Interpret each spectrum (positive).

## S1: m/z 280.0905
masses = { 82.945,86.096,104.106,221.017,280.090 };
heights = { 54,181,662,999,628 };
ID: [M+Na]+ of C8H20NO6P: Glycero-3-phosphocholine, C[N+](C)(C)CCOP(=O)([O-])OCC(O)CO. Likely class: Glycerophospholipids. (p = 0.98). RT 16 s.
Peak formulas, by exact mass: 86.096 C5H12N+ loss of C3H8NaO6P; 104.106 C5H14NO+ choline; 221.017 C5H11NaO6P+ (*CCOP(=O)([O-])OCC(O)CO); 280.090 C8H20NNaO6P+ (precursor)
Possible structures for C8H20NO6P [M+Na]+ (probability): Glycero-3-phosphocholine, C[N+](C)(C)CCOP(=O)([O-])OCC(O)CO (98%); other (2%)

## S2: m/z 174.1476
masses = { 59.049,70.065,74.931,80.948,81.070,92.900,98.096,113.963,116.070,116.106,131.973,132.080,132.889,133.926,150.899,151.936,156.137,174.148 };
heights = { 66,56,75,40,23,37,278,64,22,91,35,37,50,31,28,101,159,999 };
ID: The ion is C9H20NO2+. (p = 1.00). RT 18 s.
Peak formulas, by exact mass: 59.049 C3H7O+ loss of C6H13NO; 70.065 C4H8N+ loss of C5H12O2; 81.070 C6H9+ loss of C3H11NO2; 98.096 C6H12N+ loss of C3H8O2; 116.070 C5H10NO2+ loss of C4H10; 116.106 C6H14NO+ loss of C3H6O; 156.137 C9H18NO+ loss of H2O; 174.148 C9H20NO2+ (precursor)
Possible structures (probability): Triisopropanolamine, CC(O)CN(CC(C)O)CC(C)O as [M+H-H2O]+ (30%); 1-(2,6-dimethylmorpholin-4-yl)propan-2-ol, CC(O)CN1CC(C)OC(C)C1 as [M+H]+ (22%); 2-[(2R,6S)-2,6-dimethylmorpholin-4-yl]propan-1-ol, CC1CN(C(C)CO)CC(C)O1 as [M+H]+ (7%); other (41%)

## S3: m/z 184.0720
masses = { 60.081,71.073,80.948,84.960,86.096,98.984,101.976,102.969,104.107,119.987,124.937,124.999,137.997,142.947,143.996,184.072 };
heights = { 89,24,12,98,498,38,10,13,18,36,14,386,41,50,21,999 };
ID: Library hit: Phosphocholine; C5H14NO4P; [M+H]+; C[N+](C)(C)CCOP(=O)([O-])O. Class: Organonitrogen compounds. RT 19 s.
Peak formulas, by exact mass: 60.081 C3H10N+ protonated trimethylamine; 86.096 C5H12N+ loss of H3PO4; 98.984 H4O4P+ loss of C5H11N; 104.107 C5H14NO+ choline; 124.999 C2H6O4P+ loss of C3H9N; 184.072 C5H15NO4P+ (precursor)

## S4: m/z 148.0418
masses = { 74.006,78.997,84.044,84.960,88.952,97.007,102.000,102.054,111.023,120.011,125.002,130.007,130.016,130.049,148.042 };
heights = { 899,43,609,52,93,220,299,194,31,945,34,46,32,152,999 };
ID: The ion is C5H10NO2S+. Likely class: Carboxylic acids and derivatives. (p = 0.94). RT 21 s.
Peak formulas, by exact mass: 74.006 C2H4NS+ loss of C3H6O2; 84.044 C4H6NO+ loss of CH4OS; 102.000 C3H4NOS+ loss of C2H6O; 102.054 C4H8NO2+ loss of CH2S; 120.011 C3H6NO2S+ loss of C2H4; 148.042 C5H10NO2S+ (precursor)
Possible structures (probability): thiomorpholine-3-carboxylic acid, O=C(O)C1CSCCN1 as [M+H]+ (21%); Hydroxyethylcysteine, NC(CSCCO)C(=O)O as [M+H-H2O]+ (16%); other (63%)

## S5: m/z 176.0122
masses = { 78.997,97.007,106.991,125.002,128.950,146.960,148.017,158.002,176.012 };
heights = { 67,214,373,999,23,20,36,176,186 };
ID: Best formula C4H5N3O3S as [M+H]+; not identified further. RT 47 s.
Peak formulas, by exact mass: 158.002 C4H4N3O2S+ loss of H2O; 176.012 C4H6N3O3S+ (precursor)

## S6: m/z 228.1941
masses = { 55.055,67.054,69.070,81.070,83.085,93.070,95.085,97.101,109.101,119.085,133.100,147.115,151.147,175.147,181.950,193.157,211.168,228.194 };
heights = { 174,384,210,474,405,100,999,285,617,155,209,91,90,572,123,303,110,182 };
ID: The ion is C13H26NO2+. Likely class: Fatty Acyls. (p = 1.00). RT 179 s.
Peak formulas, by exact mass: 55.055 C4H7+ loss of C9H19NO2; 67.054 C5H7+ loss of C8H19NO2; 69.070 C5H9+ loss of C8H17NO2; 81.070 C6H9+ loss of C7H17NO2; 83.085 C6H11+ loss of C7H15NO2; 93.070 C7H9+ loss of C6H17NO2; 95.085 C7H11+ loss of C6H15NO2; 97.101 C7H13+ loss of C6H13NO2; 109.101 C8H13+ loss of C5H13NO2; 119.085 C9H11+ loss of C4H15NO2; 133.100 C10H13+ loss of C3H13NO2; 147.115 C11H15+ loss of C2H11NO2; 151.147 C11H19+ loss of C2H7NO2; 175.147 C13H19+ loss of 2 H2O + NH3; 193.157 C13H21O+ loss of H2O + NH3; 211.168 C13H23O2+ loss of NH3; 228.194 C13H26NO2+ (precursor)

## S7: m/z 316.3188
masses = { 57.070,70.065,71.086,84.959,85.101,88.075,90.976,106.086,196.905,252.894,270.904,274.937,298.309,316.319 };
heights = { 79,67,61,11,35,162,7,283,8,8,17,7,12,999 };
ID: The ion is C19H42NO2+. (p = 1.00). RT 251 s.
Peak formulas, by exact mass: 57.070 C4H9+; 71.086 C5H11+; 85.101 C6H13+; 298.309 C19H40NO+ loss of H2O; 316.319 C19H42NO2+ (precursor)

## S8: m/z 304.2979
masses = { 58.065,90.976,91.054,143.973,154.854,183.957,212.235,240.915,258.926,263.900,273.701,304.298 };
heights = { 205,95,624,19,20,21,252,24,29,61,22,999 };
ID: [M]+ of C21H38N: Benzododecinium, CCCCCCCCCCCC[N+](C)(C)Cc1ccccc1, or an isomer much like it. Likely class: Benzene and substituted derivatives. (p = 0.95). RT 258 s.
Peak formulas, by exact mass: 58.065 C3H8N+; 91.054 C7H7+; 212.235 C14H30N+ loss of C7H8; 304.298 C21H38N+ (precursor)
Possible structures for C21H38N [M]+ (probability): Benzododecinium, CCCCCCCCCCCC[N+](C)(C)Cc1ccccc1 (95%); other (5%)

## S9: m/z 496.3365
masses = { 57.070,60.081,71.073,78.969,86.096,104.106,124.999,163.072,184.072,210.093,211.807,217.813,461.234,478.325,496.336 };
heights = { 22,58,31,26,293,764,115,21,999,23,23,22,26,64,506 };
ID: LPC 16:0, C24H51NO7P, [M]+ (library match). Compound class: lysophosphatidylcholine. RT 283 s.
Peak formulas, by exact mass: 57.070 C4H9+; 60.081 C3H10N+; 86.096 C5H12N+; 104.106 C5H14NO+; 124.999 C2H6O4P+; 184.072 C5H15NO4P+; 478.325 C24H49NO6P+ loss of H2O; 496.336 C24H51NO7P+ (precursor)

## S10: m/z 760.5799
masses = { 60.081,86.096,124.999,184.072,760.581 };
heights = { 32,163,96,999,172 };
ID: C42H83NO8P+; most likely C42H82NO8P as [M+H]+. No structure assigned. (p = 0.93). RT 308 s.
Peak formulas, by exact mass: 86.096 C5H12N+; 124.999 C2H6O4P+; 184.072 C5H15NO4P+; 760.581 C42H83NO8P+ (precursor)

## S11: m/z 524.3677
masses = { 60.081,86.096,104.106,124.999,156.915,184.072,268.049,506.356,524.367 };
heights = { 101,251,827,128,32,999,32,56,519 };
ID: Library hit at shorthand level: LPC 18:0 | C26H55NO7P | [M]+. RT 322 s.
Peak formulas, by exact mass: 60.081 C3H10N+; 86.096 C5H12N+; 104.106 C5H14NO+; 124.999 C2H6O4P+; 184.072 C5H15NO4P+; 524.367 C26H55NO7P+ (precursor)

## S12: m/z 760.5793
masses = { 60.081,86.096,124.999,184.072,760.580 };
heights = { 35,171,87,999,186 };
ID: C42H83NO8P+; most likely C42H82NO8P as [M+H]+. No structure assigned. (p = 0.93). RT 328 s.
Peak formulas, by exact mass: 86.096 C5H12N+; 124.999 C2H6O4P+; 184.072 C5H15NO4P+; 760.580 C42H83NO8P+ (precursor)

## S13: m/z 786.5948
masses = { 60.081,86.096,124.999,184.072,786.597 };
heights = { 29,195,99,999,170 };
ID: The ion is C44H85NO8P+. Likely class: Glycerophospholipids. (p = 1.00). RT 348 s.
Peak formulas, by exact mass: 86.096 C5H12N+; 124.999 C2H6O4P+; 184.072 C5H15NO4P+; 786.597 C44H85NO8P+ (precursor)

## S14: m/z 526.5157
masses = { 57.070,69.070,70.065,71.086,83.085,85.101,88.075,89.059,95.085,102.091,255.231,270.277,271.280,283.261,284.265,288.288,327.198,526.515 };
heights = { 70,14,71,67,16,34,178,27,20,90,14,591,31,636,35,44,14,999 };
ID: The ion is C33H68NO3+. (p = 0.98). RT 388 s.
Peak formulas, by exact mass: 57.070 C4H9+; 71.086 C5H11+; 85.101 C6H13+; 270.277 C17H36NO+; 283.261 C18H35O2+; 288.288 C17H38NO2+; 526.515 C33H68NO3+ (precursor)

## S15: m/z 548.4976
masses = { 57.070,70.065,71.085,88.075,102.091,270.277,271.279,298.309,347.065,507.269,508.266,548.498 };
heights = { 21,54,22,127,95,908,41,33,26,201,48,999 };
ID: The ion is C33H67NNaO3+. This ion alone may not settle the call. (p = 0.94). RT 389 s.
Peak formulas, by exact mass: 70.065 C4H8N+; 88.075 C4H10NO+; 102.091 C5H12NO+; 270.277 C17H36NO+; 548.498 C33H67NNaO3+ (precursor)

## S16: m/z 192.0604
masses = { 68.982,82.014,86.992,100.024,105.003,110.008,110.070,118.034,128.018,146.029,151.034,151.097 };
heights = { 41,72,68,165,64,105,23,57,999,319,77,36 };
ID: Unassigned. RT 395 s.

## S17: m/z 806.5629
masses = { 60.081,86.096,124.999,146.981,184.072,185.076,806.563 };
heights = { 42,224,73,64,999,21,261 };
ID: The ion is C42H81NO11P+. Likely class: Glycerophospholipids. (p = 0.96). RT 398 s.
Peak formulas, by exact mass: 60.081 C3H10N+; 86.096 C5H12N+; 124.999 C2H6O4P+; 184.072 C5H15NO4P+; 806.563 C42H81NO11P+ (precursor)

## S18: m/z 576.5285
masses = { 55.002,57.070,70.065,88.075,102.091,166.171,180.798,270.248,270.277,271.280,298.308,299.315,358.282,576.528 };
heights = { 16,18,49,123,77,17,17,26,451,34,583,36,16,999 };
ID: The ion is C35H71NNaO3+. This ion alone may not settle the call. (p = 0.95). RT 400 s.
Peak formulas, by exact mass: 70.065 C4H8N+; 88.075 C4H10NO+; 102.091 C5H12NO+; 270.277 C17H36NO+; 298.308 C19H40NO+; 576.528 C35H71NNaO3+ (precursor)

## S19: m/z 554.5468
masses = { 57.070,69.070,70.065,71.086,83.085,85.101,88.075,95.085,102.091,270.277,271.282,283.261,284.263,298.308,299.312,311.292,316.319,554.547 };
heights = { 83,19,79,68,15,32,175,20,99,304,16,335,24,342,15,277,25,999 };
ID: The ion is C35H72NO3+. (p = 0.99). RT 401 s.
Peak formulas, by exact mass: 57.070 C4H9+; 69.070 C5H9+; 71.086 C5H11+; 83.085 C6H11+; 85.101 C6H13+; 95.085 C7H11+; 270.277 C17H36NO+; 283.261 C18H35O2+; 298.308 C19H40NO+; 311.292 C20H39O2+; 316.319 C19H42NO2+; 554.547 C35H72NO3+ (precursor)

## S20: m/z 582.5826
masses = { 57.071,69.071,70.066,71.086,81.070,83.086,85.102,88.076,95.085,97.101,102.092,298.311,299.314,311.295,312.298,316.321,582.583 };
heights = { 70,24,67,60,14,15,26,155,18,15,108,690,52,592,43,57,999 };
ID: The ion is C37H76NO3+. (p = 0.98). RT 411 s.
Peak formulas, by exact mass: 57.071 C4H9+; 71.086 C5H11+; 298.311 C19H40NO+; 311.295 C20H39O2+; 316.321 C19H42NO2+; 582.583 C37H76NO3+ (precursor)

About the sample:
Species: Homo sapiens
Study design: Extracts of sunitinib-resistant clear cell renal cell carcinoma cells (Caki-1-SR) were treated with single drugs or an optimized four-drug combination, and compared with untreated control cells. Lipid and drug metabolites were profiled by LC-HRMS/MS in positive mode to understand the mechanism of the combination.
Material: cancer cell extract
Treatment: sunitinib
Method: positive mode LC-MS, Q Exactive
Data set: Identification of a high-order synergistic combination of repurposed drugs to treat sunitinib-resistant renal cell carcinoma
